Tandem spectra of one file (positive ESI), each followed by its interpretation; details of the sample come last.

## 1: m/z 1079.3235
145.0280; 399
177.0540; 6587 (C10H9O3+)
178.0564; 752
287.0540; 10000 (C15H11O6+)
288.0578; 1722
317.0634; 1046 (C16H13O7+)
321.0949; 398
339.1077; 1268 (C16H19O8+)
449.1079; 1289
501.0985; 823 (C24H21O12+)
Annotation: Ion formula C49H59O27+; adduct and structure open. Confidence 0.99. Retention 4.1 min.

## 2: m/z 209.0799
91.0531; 1234 (C7H7+ benzyl/tropylium)
105.0339; 1112 (C7H5O+)
119.0477; 2500 (C8H7O+ loss of C3H6O3)
120.0553; 1647
132.0558; 4041
133.0273; 2418 (C8H5O2+ loss of C3H8O2)
133.0630; 1056 (C9H9O+ loss of C2H4O3)
147.0430; 2001 (C9H7O2+ coumaroyl acylium)
148.0502; 6465
160.0512; 1196
163.0743; 10000 (C10H11O2+ loss of CH2O2)
164.0782; 991
176.0459; 916
191.0689; 6548 (C11H11O3+ loss of H2O)
Annotation: [M+H]+ of 3,4-Dimethoxycinnamic acid (C11H12O4); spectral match. COc1ccc(C=CC(=O)O)cc1OC. Retention 3.7 min.

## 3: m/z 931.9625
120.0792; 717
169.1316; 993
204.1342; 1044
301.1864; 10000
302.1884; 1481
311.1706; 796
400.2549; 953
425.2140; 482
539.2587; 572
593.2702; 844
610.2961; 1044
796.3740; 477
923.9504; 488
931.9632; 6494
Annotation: No confident match or formula. Retention 4.2 min.

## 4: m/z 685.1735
119.0484; 309
147.0438; 482 (C9H7O2+)
175.0384; 2600 (C10H7O3+)
207.0642; 10000 (C11H11O4+)
208.0676; 1543
317.0648; 2610 (C16H13O7+)
318.0693; 464
351.1085; 889
Annotation: Ion formula C33H33O16+; adduct and structure open. Confidence 1.00. Retention 4.6 min.

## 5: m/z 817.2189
175.0377; 1072 (C10H7O3+)
207.0639; 10000 (C11H11O4+)
208.0678; 1086
317.0645; 1759 (C16H13O7+)
318.0697; 370
351.1074; 587 (C17H19O8+)
369.1159; 650 (C17H21O9+)
Annotation: Ion formula C38H41O20+; adduct and structure open. Confidence 1.00. Retention 4.5 min.

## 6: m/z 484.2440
145.0272; 2233
163.0381; 3547 (C9H7O3+)
177.0537; 10000 (C10H9O3+)
178.0573; 1100
220.0962; 3013 (C12H14NO3+)
221.1001; 469
234.1117; 7324
235.1149; 1210
291.1690; 529 (C16H23N2O3+)
305.1847; 734
308.1966; 3127
309.2000; 642
322.2120; 2228
484.2439; 4888 (precursor)
Annotation: Tentative: Caffeoyl,feruloyl-spermidine (C26H33N3O6, [M+H]+), COc1cc(C=CC(=O)NCCCCNCCCNC(=O)C=Cc2ccc(O)c(O)c2)ccc1O, or a close isomer. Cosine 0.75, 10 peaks. Retention 3.7 min.

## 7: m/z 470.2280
120.0808; 665
135.0428; 531
145.0274; 419
146.1653; 545 (C7H20N3+)
163.0378; 9443 (C9H7O3+ caffeoyl acylium)
164.0404; 819
220.0959; 10000 (C12H14NO3+ (piece *CCCNC(=O)C=Cc1ccc(O)c(O)c1))
221.0995; 1699
234.1121; 1075 (C13H16NO3+ (piece *CCCCNC(=O)C=Cc1ccc(O)c(O)c1))
237.1213; 471
291.1706; 1620
308.1956; 4055 (C16H26N3O3+)
309.1994; 928
470.2278; 3591 (precursor)
Annotation: Putatively Di-caffeoyl-spermidine (C25H31N3O6, [M+H]+): O=C(C=Cc1ccc(O)c(O)c1)NCCCCNCCCNC(=O)C=Cc1ccc(O)c(O)c1 No standard was run, so an isomer is possible. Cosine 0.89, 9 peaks. Retention 3.5 min.

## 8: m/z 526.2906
163.0742; 387
191.0694; 10000 (C11H11O3+)
192.0727; 1311
248.1272; 3098 (C14H18NO3+)
249.1308; 497
262.1431; 312
336.2275; 331
526.2906; 2426 (precursor)
Annotation: Ion C29H40N3O6+, likely [M+H]+ of C29H39N3O6; structure open. Confidence 0.99. Retention 4.5 min.
Ranked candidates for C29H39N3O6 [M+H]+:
COc1ccc(C=CC(=O)NCCCCNCCCNC(=O)C=Cc2ccc(OC)c(OC)c2)cc1OC (in silico): 0.21
not listed: 0.79

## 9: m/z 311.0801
92.0489; 1801 (C6H6N+)
108.0432; 3467 (C6H6NO+)
110.0597; 497 (C6H8NO+)
127.0479; 563
154.0599; 864 (C6H8N3O2+)
155.0672; 844
156.0105; 4045 (C6H6NO2S+)
156.0754; 10000 (C6H10N3O2+)
157.0775; 472
173.0567; 933
218.0221; 1110 (C6H8N3O4S+ loss of C6H7N)
230.0789; 536
245.1027; 1285 (C12H13N4O2+ loss of H2O2S)
311.0786; 1755 (precursor)
Annotation: C12H14N4O4S, seen as [M+H]+. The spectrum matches Sulfadimethoxine, c1cc(N)ccc1S(=O)(=O)Nc1cc(OC)nc(OC)n1 (MSI level 2). Could also be Sulfadoxine (COc1ncnc(NS(=O)(=O)c2ccc(N)cc2)c1OC). Retention 4.3 min.

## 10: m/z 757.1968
145.0272; 744 (C9H5O2+)
147.0424; 1388 (C9H7O2+)
177.0536; 10000 (C10H9O3+)
178.0564; 1084
287.0543; 2820 (C15H11O6+)
288.0575; 462
317.0650; 494 (C16H13O7+)
321.0955; 582 (C16H17O7+)
339.1071; 807 (C16H19O8+)
Annotation: Ion formula C36H37O18+; adduct and structure open. Confidence 0.93. Retention 4.5 min.

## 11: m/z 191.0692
91.0525; 4365 (C7H7+)
102.0451; 2146
105.0332; 2742 (C7H5O+ loss of C4H6O2)
117.0316; 2595 (C8H5O+ loss of C3H6O2)
118.0405; 4272
119.0477; 6812 (C8H7O+ loss of C3H4O2)
120.0555; 4358
132.0571; 9482
133.0274; 9702 (C8H5O2+ loss of C3H6O)
133.0618; 1675
147.0426; 4624 (C9H7O2+ loss of C2H4O)
148.0503; 10000
163.0746; 8281 (C10H11O2+ loss of CO)
191.0697; 1949 (precursor)
Annotation: Ion formula C11H11O3+; adduct and structure open. Confidence 1.00. Retention 3.7 min.

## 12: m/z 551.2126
105.0693; 466 (C8H9+)
133.0641; 2690 (C9H9O+)
143.0611; 322
161.0592; 10000 (C10H9O2+)
162.0630; 1445
163.0736; 407 (C10H11O2+)
177.0536; 328 (C10H9O3+)
191.0689; 4629 (C11H11O3+)
192.0727; 583
193.0844; 2639 (C11H13O3+)
Annotation: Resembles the [M+H-H2O]+ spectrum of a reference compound (COc1ccc(C(OC2OC(CO)C(O)C(O)C2O)C(CO)Oc2ccc(C=CCO)cc2OC)cc1O, m/z 521.2017); the precursor differs by +CH2O. 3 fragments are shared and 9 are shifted. That gives C27H35O12+. The formula is firmer than the structure. Retention 3.6 min.

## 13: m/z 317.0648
153.0174; 1783 (C7H5O4+)
228.0426; 323
229.0477; 992 (C13H9O4+ loss of C3H4O3)
245.0430; 328 (C13H9O5+ loss of C3H4O2)
246.0511; 673
257.0439; 563 (C14H9O5+ loss of C2H4O2)
273.0381; 797 (C14H9O6+ loss of C2H4O)
274.0464; 1685
275.0466; 284
285.0388; 1487 (C15H9O6+ loss of CH4O)
286.0427; 249
302.0412; 6211
303.0436; 947
317.0639; 10000 (precursor)
Annotation: Ion formula C16H13O7+; adduct and structure open. Confidence 1.00. Retention 3.9 min.

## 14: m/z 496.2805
133.0630; 532 (C9H9O+)
161.0590; 6455 (C10H9O2+)
162.0610; 614
163.0733; 598 (C10H11O2+)
177.0540; 482 (C10H9O3+)
191.0697; 10000 (C11H11O3+)
192.0710; 1616
218.1165; 1343 (C13H16NO2+)
232.1307; 535 (C14H18NO2+)
248.1260; 3416 (C14H18NO3+)
249.1307; 1038
306.2173; 671
336.2242; 355
496.2797; 4119 (precursor)
Annotation: Ion C28H38N3O5+, likely [M+H]+ of C28H37N3O5; structure open. Confidence 0.97. Retention 4.7 min.

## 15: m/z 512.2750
145.0271; 549
163.0745; 437
177.0535; 3796 (C10H9O3+)
178.0576; 447
191.0694; 10000 (C11H11O3+)
192.0730; 1223
234.1118; 650
248.1272; 4360 (C14H18NO3+)
249.1310; 746
319.2011; 334
322.2121; 849
336.2274; 1072
512.2750; 3369 (precursor)
Annotation: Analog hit: Caffeoyl,feruloyl-spermidine | COc1cc(C=CC(=O)NCCCCNCCCNC(=O)C=Cc2ccc(O)c(O)c2)ccc1O | [M+H]+ | delta +28.0313 | +C2H4. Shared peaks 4, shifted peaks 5. Ion C28H38N3O6+, neutral C28H37N3O6. Treat the relationship as a lead only. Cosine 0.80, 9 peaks. Retention 4.2 min.

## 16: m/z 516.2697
145.0275; 1318 (C9H5O2+)
172.1431; 827 (C8H18N3O+)
177.0535; 10000 (C10H9O3+)
178.0564; 894
234.1113; 5024 (C13H16NO3+)
235.1154; 837
248.1273; 640 (C14H18NO3+)
305.1848; 590 (C17H25N2O3+)
322.2115; 2991
323.2150; 769
348.1906; 1678
498.2597; 5562 (C27H36N3O6+ loss of H2O)
499.2611; 1755
516.2688; 787 (precursor)
Annotation: Ion C27H38N3O7+, likely [M+H]+ of C27H37N3O7; structure open. Confidence 0.99. Retention 3.5 min.
Ranked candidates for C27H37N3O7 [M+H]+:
COc1cc(C=CC(=O)NCCCNCCCCNC(=O)CC(O)c2ccc(O)c(OC)c2)ccc1O (in silico): 0.07
COc1cc(C=CC(=O)NCCCCNCCCNC(=O)CC(O)c2ccc(O)c(OC)c2)ccc1O (in silico): 0.07
not listed: 0.86

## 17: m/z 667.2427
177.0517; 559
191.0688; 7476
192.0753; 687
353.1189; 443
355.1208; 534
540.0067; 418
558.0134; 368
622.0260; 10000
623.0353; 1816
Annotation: Not annotated. Retention 3.5 min.

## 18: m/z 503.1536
145.0271; 1396 (C9H5O2+)
177.0539; 10000 (C10H9O3+)
178.0568; 1353
191.0694; 569 (C11H11O3+)
195.0641; 463 (C10H11O4+)
321.0954; 851 (C16H17O7+)
339.1070; 373
Annotation: Ion C25H27O11+, likely [M+H]+ of C25H26O11; structure open. Likely class: Cinnamic acids and derivatives. Confidence 0.94. Retention 4.5 min.
Ranked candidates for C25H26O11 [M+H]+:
COc1cc(C=CC(=O)OCC2OC(OC(=Cc3ccccc3)C(=O)O)C(O)C(O)C2O)ccc1O (in silico): 0.07
COc1cc(C=CC(=O)OCC2OC(Oc3ccccc3C=CC(=O)O)C(O)C(O)C2O)ccc1O (in silico): 0.05
COc1cc(C=CC(=O)OCC2OC(OC(=O)C=Cc3ccc(O)cc3)C(O)C(O)C2O)ccc1O (in silico): 0.04
not listed: 0.84

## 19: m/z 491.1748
145.0273; 1506 (C9H5O2+)
177.0535; 10000 (C10H9O3+)
178.0567; 1221
321.0945; 573
339.1075; 452 (C16H19O8+)
Annotation: Ion C21H31O13+, likely [M+H]+ of C21H30O13; structure open. Confidence 0.99. Retention 3.3 min.
Ranked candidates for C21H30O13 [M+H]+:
COc1cc(C=CC(=O)OCC2OC(OCC(O)C(O)C(O)CO)C(O)C(O)C2O)ccc1O (in silico): 0.20
not listed: 0.80

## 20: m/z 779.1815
136.0753; 547
147.1129; 399
177.0546; 1243 (C10H9O3+)
187.1478; 345 (C14H19+)
299.2015; 547
308.0326; 426
317.0678; 404 (C9H17O12+)
361.0871; 834
463.1201; 1225
493.1311; 7041
494.1342; 2068
495.1364; 727
779.1773; 10000 (precursor)
Annotation: Ion C36H36NaO18+, likely [M+Na]+ of C36H36O18; structure open. Confidence 0.91. Retention 4.5 min.

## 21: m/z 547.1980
120.0787; 335
191.0695; 415 (C11H11O3+)
223.0929; 5840 (C10H16NaO4+)
224.0941; 664
383.1301; 4507 (C16H24NaO9+)
384.1348; 605
385.1459; 10000
386.1486; 2108
545.1796; 1356
547.1995; 5527 (precursor)
Annotation: Ion C22H36NaO14+, likely [M+Na]+ of C22H36O14; structure open. Confidence 0.96. Retention 3.4 min.

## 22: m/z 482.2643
147.0431; 1592 (C9H7O2+)
148.0460; 307
163.0733; 658 (C10H11O2+)
191.0693; 10000 (C11H11O3+)
192.0714; 1199
218.1177; 409 (C13H16NO2+)
248.1281; 4951 (C14H18NO3+)
249.1286; 917
292.2037; 367
317.0655; 785
319.2018; 318
336.2271; 701
482.2647; 2341 (precursor)
Annotation: Tentative composition C27H36N3O5+. Confidence 0.72. Retention 4.2 min.

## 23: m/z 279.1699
120.0787; 685 (C8H10N+)
148.0529; 832
160.0509; 358
163.0740; 2834 (C10H11O2+)
176.0444; 361
191.0694; 10000 (C11H11O3+ loss of C4H12N2)
192.0735; 1193
Annotation: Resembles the [M+H]+ spectrum of Feruloylputrescine (COc1cc(C=CC(=O)NCCCCN)ccc1O, m/z 265.1547); the precursor differs by +CH2. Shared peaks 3, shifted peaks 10. Likely C15H22N2O3, observed as [M+H]+. Probably one more CH2 (methylated form or homolog); the site is not known. The formula is firmer than the structure. Retention 3.4 min.

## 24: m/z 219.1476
103.0529; 3772 (C8H7+)
104.0568; 521
131.0480; 10000 (C9H7O+ loss of C4H12N2)
132.0508; 1194
202.1215; 447 (C13H16NO+ loss of NH3)
Annotation: Ion C13H19N2O+, likely [M+H]+ of C13H18N2O; structure open. Likely class: Cinnamic acids and derivatives. Confidence 1.00. Retention 3.2 min.
Ranked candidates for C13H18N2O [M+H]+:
Cinnamoyl putrescin, NCCCCNC(=O)C=Cc1ccccc1: 0.16
not listed: 0.84

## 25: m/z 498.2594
145.0272; 1984 (C9H5O2+)
177.0536; 10000 (C10H9O3+ feruloyl acylium)
178.0569; 1217
234.1115; 6040 (C13H16NO3+ (piece *CCCNC(=O)C=Cc1ccc(O)c(OC)c1))
235.1147; 988
248.1272; 681
305.1854; 735
322.2117; 3572
323.2148; 765
498.2591; 3997 (precursor)
Annotation: Level 2: Di-feruloyl-spermidine | C27H35N3O6 | [M+H]+ | COc1cc(C=CC(=O)NCCCCNCCCNC(=O)C=Cc2ccc(O)c(OC)c2)ccc1O Isomers are not excluded. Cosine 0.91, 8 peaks. Retention 3.9 min.

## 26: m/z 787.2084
145.0274; 768 (C9H5O2+)
177.0538; 10000 (C10H9O3+)
178.0569; 1131
317.0648; 2637 (C16H13O7+)
318.0681; 421
321.0964; 774 (C16H17O7+)
339.1074; 908 (C16H19O8+)
Annotation: Ion formula C37H39O19+; adduct and structure open. Likely class: Flavonoids. Confidence 0.96. Retention 4.5 min.

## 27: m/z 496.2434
112.1112; 1693 (C7H14N+)
120.0793; 598 (C8H10N+)
129.1381; 1935 (C7H17N2+)
191.0690; 2000 (C11H11O3+)
265.0845; 573 (C17H13O3+)
297.1106; 613 (C18H17O4+)
323.0892; 1899 (C19H15O5+)
380.1441; 1091 (C22H22NO5+)
407.1620; 975
408.1451; 1266
425.1690; 6436 (C23H25N2O6+ loss of C4H9N)
426.1734; 2051
479.2177; 1327 (C27H31N2O6+ loss of NH3)
496.2445; 10000 (precursor)
Annotation: Ion C27H34N3O6+, likely [M+H]+ of C27H33N3O6; structure open. Confidence 0.92. Retention 3.4 min.
Ranked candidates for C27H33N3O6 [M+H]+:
COc1ccc2cc1Oc1cc(cc(OC)c1O)C=CC(=O)NCCCCNCCCNC(=O)C=C2: 0.11
COc1cc2cc(OC)c1C=CC(=O)NCCCCNCCCNC(=O)C=Cc1ccc(O)c(c1)O2: 0.09
COc1c2ccc(c1OC)Oc1cc(ccc1O)C=CC(=O)NCCCNCCCCNC(=O)C=C2: 0.08
not listed: 0.72

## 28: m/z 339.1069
91.0556; 427
117.0317; 2058 (C8H5O+)
145.0275; 7461 (C9H5O2+)
146.0305; 1055
149.0581; 1827 (C9H9O2+)
150.0607; 406
163.0738; 379
177.0530; 10000 (C10H9O3+)
178.0586; 925
191.0723; 1736
192.0746; 754
321.0984; 584
Annotation: Ion formula C16H19O8+; adduct and structure open. Confidence 0.99. Retention 3.3 min.

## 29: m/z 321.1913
163.0744; 1289 (C10H11O2+)
191.0693; 10000 (C11H11O3+)
192.0732; 1169
321.1903; 486 (precursor)
Annotation: Ion C16H25N4O3+, likely [M+H]+ of C16H24N4O3; structure open. Confidence 0.99. Retention 3.3 min.
Ranked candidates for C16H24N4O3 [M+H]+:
COc1ccc(C=CC(=O)NCCCCN=C(N)N)cc1OC: 0.49
not listed: 0.51

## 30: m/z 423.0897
163.1108; 993 (C11H15O+)
169.0849; 2289 (C9H13O3+)
175.0354; 1395 (C8H8NaO3+)
181.1205; 908 (C11H17O2+)
185.0427; 674 (C8H9O5+)
191.1084; 674
209.1166; 783 (C12H17O3+)
227.0518; 867
227.1263; 1133
271.0431; 2036 (C11H11O8+)
337.0887; 2256
379.0993; 10000 (C16H20NaO9+ loss of CO2)
380.1039; 1882
423.0892; 8804 (precursor)
Annotation: Ion C17H20NaO11+, likely [M+Na]+ of C17H20O11; structure open. Confidence 0.91. Retention 3.8 min.
Ranked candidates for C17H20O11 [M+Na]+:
COC(=O)c1ccccc1OC1OC(COC(=O)CC(=O)O)C(O)C(O)C1O (in silico): 0.21
not listed: 0.79

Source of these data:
Source given for the study: food metagenome
Acquired on: maXis
Sample: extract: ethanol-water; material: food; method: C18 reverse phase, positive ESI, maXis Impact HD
Study: GFOP - Food - Plate1-26;28
Accession: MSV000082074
